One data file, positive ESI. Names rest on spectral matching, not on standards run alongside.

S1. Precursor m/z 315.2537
203.128 100 <C10H19O4+>
139.112 60 <C9H15O+>
121.101 50 <C9H13+>
259.191 46 <C14H27O4+ (*OC(=O)CCCCCCCCC(=O)OCCCC)>
69.070 34 <C5H9+>
81.070 28 <C6H9+>
93.070 25 <C7H9+>
97.102 20 <C7H13+>
95.086 19 <C7H11+>
97.065 15 <C6H9O+>
55.055 12 <C4H7+>
67.054 10 <C5H7+>
79.054 10 <C6H7+>
157.123 9 <C9H17O2+ (*CCCCC(=O)OCCCC)>
149.096 9 <C10H13O+>
111.117 8 <C8H15+>
185.117 7 <C10H17O3+>
83.049 7 <C5H7O+>
[M+H]+ of Dibutyl sebacate (C18H34O4); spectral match. CCCCOC(=O)CCCCCCCCC(=O)OCCCC. tR 1.1 min.

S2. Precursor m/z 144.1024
88.039 100 <C3H6NO2+ loss of C4H8>
98.097 62 <C6H12N+ loss of CH2O2>
84.960 43
69.070 28 <C5H9+ loss of C2H5NO2>
116.107 26 <C6H14NO+ loss of CO>
116.972 22
121.966 14
56.050 10 <C3H6N+ loss of C4H8O2>
117.980 9
86.097 8 <C5H12N+ loss of C2H2O2>
144.102 7 <C7H14NO2+ precursor>
102.970 6
98.060 6 <C5H8NO+ loss of C2H6O>
57.935 5
70.065 4 <C4H8N+ loss of C3H6O2>
120.965 4
58.943 4
56.965 4
Composition C7H14NO2+; not identified further. tR 1.1 min.

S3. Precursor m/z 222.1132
222.113 100 <C12H16NO3+ precursor>
58.065 62 <C3H8N+>
119.050 54 <C8H7O+>
135.044 38 <C8H7O2+ loss of C4H9NO>
178.123 27 <C11H16NO+ loss of CO2>
163.039 18 <C9H7O3+ loss of C3H9N>
118.042 14 <C8H6O+•>
59.073 9
107.049 7 <C7H7O+>
91.064 6
198.152 5
196.851 5
Composition C12H16NO3+; not identified further. tR 1.1 min.

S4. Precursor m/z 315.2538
203.128 100 <C10H19O4+>
139.112 64 <C9H15O+>
121.101 59 <C9H13+>
259.191 49 <C14H27O4+ (*OC(=O)CCCCCCCCC(=O)OCCCC)>
69.070 36 <C5H9+>
81.070 29 <C6H9+>
93.070 25 <C7H9+>
97.101 23 <C7H13+>
95.086 17 <C7H11+>
55.055 15 <C4H7+>
97.065 13 <C6H9O+>
57.070 12 <C4H9+ (*CCCC)>
79.054 12 <C6H7+>
107.086 11 <C8H11+>
67.054 10 <C5H7+>
157.122 10 <C9H17O2+ (*CCCCC(=O)OCCCC)>
149.096 9 <C10H13O+>
111.117 9 <C8H15+>
[M+H]+, C18H34O4, CCCCOC(=O)CCCCCCCCC(=O)OCCCC, Dibutyl sebacate [level 2]. tR 1.1 min.

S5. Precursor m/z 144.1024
88.039 100 <C3H6NO2+ loss of C4H8>
98.097 69 <C6H12N+ loss of CH2O2>
84.960 62
69.070 40 <C5H9+ loss of C2H5NO2>
116.107 27 <C6H14NO+ loss of CO>
98.060 12 <C5H8NO+ loss of C2H6O>
116.972 11
144.102 11 <C7H14NO2+ precursor>
56.050 10 <C3H6N+ loss of C4H8O2>
121.966 8
86.097 8 <C5H12N+ loss of C2H2O2>
102.970 7
92.901 4
56.965 4
88.075 4
58.943 4
81.070 4
102.902 3
Composition C7H14NO2+; not identified further. tR 1.2 min.

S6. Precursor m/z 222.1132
222.113 100 <C12H16NO3+ precursor>
58.065 51 <C3H8N+>
119.049 36 <C8H7O+>
135.044 32 <C8H7O2+ loss of C4H9NO>
178.123 24 <C11H16NO+ loss of CO2>
118.042 16 <C8H6O+•>
163.039 13 <C9H7O3+ loss of C3H9N>
91.065 7
107.049 5 <C7H7O+>
164.843 5
59.073 4
Composition C12H16NO3+; not identified further. tR 1.2 min.

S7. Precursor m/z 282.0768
238.086 100 <C15H12NO2+ loss of CO2>
282.076 88 <C16H12NO4+ precursor>
210.056 31 <C13H8NO2+ loss of C3H4O2>
210.092 24 <C14H12NO+ loss of C2O3>
182.060 21 <C12H8NO+>
134.096 9
253.881 5
174.192 3
107.086 3
C16H12NO4+; most likely C16H11NO4 as [M+H]+. No structure assigned. tR 1.2 min.

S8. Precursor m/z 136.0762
136.076 100 <C8H10NO+ precursor>
118.066 51 <C8H8N+ loss of H2O>
119.049 22 <C8H7O+ loss of NH3>
53.939 20
126.956 18
55.935 13
94.066 12 <C6H8N+ loss of C2H2O>
101.927 10
109.069 9
70.965 9
Composition C8H10NO+; not identified further. tR 1.2 min.

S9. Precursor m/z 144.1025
88.039 100 <C3H6NO2+ loss of C4H8>
98.097 69 <C6H12N+ loss of CH2O2>
84.960 68
69.070 35 <C5H9+ loss of C2H5NO2>
116.107 25 <C6H14NO+ loss of CO>
144.102 15 <C7H14NO2+ precursor>
98.060 14 <C5H8NO+ loss of C2H6O>
121.966 11
56.050 10 <C3H6N+ loss of C4H8O2>
116.972 8
84.044 6 <C4H6NO+ loss of C3H8O>
70.065 5 <C4H8N+ loss of C3H6O2>
86.096 5 <C5H12N+ loss of C2H2O2>
61.928 5
57.070 4 <C4H9+ loss of C3H5NO2>
74.060 4 <C3H8NO+ loss of C4H6O>
55.935 4
60.974 4
Composition C7H14NO2+; not identified further. tR 1.2 min.

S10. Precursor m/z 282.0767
238.087 100 <C15H12NO2+ loss of CO2>
282.076 92 <C16H12NO4+ precursor>
210.055 30 <C13H8NO2+ loss of C3H4O2>
182.060 26 <C12H8NO+>
210.091 24 <C14H12NO+ loss of C2O3>
134.097 4
Ion formula probably C16H12NO4+. tR 1.2 min.

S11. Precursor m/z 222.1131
222.113 100 <C12H16NO3+ precursor>
58.065 47 <C3H8N+>
119.049 46 <C8H7O+>
135.044 30 <C8H7O2+ loss of C4H9NO>
163.039 29 <C9H7O3+ loss of C3H9N>
178.123 26 <C11H16NO+ loss of CO2>
118.041 12 <C8H6O+•>
59.073 7
168.109 5
107.049 5 <C7H7O+>
Composition C12H16NO3+; not identified further. tR 1.2 min.

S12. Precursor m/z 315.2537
203.128 100 <C10H19O4+>
139.112 57 <C9H15O+>
121.101 52 <C9H13+>
259.191 44 <C14H27O4+ (*OC(=O)CCCCCCCCC(=O)OCCCC)>
69.070 36 <C5H9+>
81.070 25 <C6H9+>
93.070 25 <C7H9+>
97.101 20 <C7H13+>
95.086 15 <C7H11+>
55.055 14 <C4H7+>
97.065 11 <C6H9O+>
79.054 11 <C6H7+>
67.054 11 <C5H7+>
57.070 8 <C4H9+ (*CCCC)>
107.086 8 <C8H11+>
111.117 8 <C8H15+>
149.096 8 <C10H13O+>
157.123 7 <C9H17O2+ (*CCCCC(=O)OCCCC)>
Putatively Dibutyl sebacate (C18H34O4, [M+H]+): CCCCOC(=O)CCCCCCCCC(=O)OCCCC. tR 1.2 min.

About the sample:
Instrument: Q Exactive
Run type: pooled QC
Study: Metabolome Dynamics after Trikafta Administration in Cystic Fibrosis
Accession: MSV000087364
